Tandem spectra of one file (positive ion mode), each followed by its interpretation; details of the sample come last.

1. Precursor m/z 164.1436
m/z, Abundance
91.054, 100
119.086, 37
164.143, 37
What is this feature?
The ion is C11H18N+. Confidence 1.00. It comes off at 217 s.

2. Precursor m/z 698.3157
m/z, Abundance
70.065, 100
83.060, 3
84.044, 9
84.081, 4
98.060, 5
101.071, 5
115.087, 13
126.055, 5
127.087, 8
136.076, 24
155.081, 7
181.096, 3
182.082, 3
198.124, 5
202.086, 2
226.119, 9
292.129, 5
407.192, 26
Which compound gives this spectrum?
C33H44N7O10+; most likely C33H43N7O10 as [M+H]+. No structure assigned. Confidence 0.98. It comes off at 205 s.
Possible structures for C33H43N7O10 [M+H]+ (probability): NC(=O)CCC(NC(=O)C1CCCN1C(=O)C(CCC(N)=O)NC(=O)C(N)Cc1ccc(O)cc1)C(=O)NC(Cc1ccc(O)cc1)C(=O)O (in silico), p=17%; not listed, p=83%

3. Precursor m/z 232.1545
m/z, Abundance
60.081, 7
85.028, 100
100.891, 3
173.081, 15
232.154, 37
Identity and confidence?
The ion is C11H22NO4+. Confidence 1.00. It comes off at 165 s.

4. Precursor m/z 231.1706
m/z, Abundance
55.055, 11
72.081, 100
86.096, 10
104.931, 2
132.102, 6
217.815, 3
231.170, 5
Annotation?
C11H23N2O3+; most likely C11H22N2O3 as [M+H]+. No structure assigned. Confidence 1.00. It comes off at 183 s.
Possible structures for C11H22N2O3 [M+H]+ (probability): Valylleucine, CC(C)CC(NC(=O)C(N)C(C)C)C(=O)O, p=8%; ValylIsoleucine, CCC(C)C(NC(=O)C(N)C(C)C)C(=O)O, p=5%; not listed, p=87%

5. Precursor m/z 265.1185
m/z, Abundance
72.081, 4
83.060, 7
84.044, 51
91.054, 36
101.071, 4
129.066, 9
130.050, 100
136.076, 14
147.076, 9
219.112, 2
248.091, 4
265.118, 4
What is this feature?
Main product ions: 130.050 C5H8NO3+, 84.044 C4H6NO+. C13H16N2O4, seen as [M+H]+. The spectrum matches Phenylacetylglutamine, NC(=O)CCC(NC(=O)Cc1ccccc1)C(=O)O (MSI level 2). No standard was run, so an isomer is possible. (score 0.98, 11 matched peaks). It comes off at 216 s.

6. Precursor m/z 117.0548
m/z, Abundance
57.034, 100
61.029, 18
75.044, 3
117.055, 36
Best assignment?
The ion is C5H9O3+. Possibly formed in the source. Confidence 1.00. It comes off at 194 s.

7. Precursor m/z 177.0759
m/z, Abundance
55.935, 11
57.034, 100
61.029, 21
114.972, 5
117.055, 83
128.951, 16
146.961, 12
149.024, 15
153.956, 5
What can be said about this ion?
C7H13O5+; most likely C7H12O5 as [M+H]+. No structure assigned. Confidence 0.97. It comes off at 198 s.
Possible structures for C7H12O5 [M+H]+ (probability): Glyceryl diacetate, CC(=O)OCC(CO)OC(C)=O, p=46%; methyl 4-acetyloxy-2-hydroxybutanoate, COC(=O)C(O)CCOC(C)=O, p=9%; not listed, p=45%

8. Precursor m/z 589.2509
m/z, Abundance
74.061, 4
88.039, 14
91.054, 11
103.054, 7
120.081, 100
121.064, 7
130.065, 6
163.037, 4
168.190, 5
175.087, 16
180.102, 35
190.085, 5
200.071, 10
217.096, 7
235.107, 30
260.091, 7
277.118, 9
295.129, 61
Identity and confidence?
The ion is C28H37N4O10+. Likely class: Carboxylic acids and derivatives. Confidence 1.00. It comes off at 232 s.

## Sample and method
Organism or sample type: Homo sapiens
MS platform: Q Exactive
Treatment: after Trikafta
Clinical group: cystic fibrosis
Dataset: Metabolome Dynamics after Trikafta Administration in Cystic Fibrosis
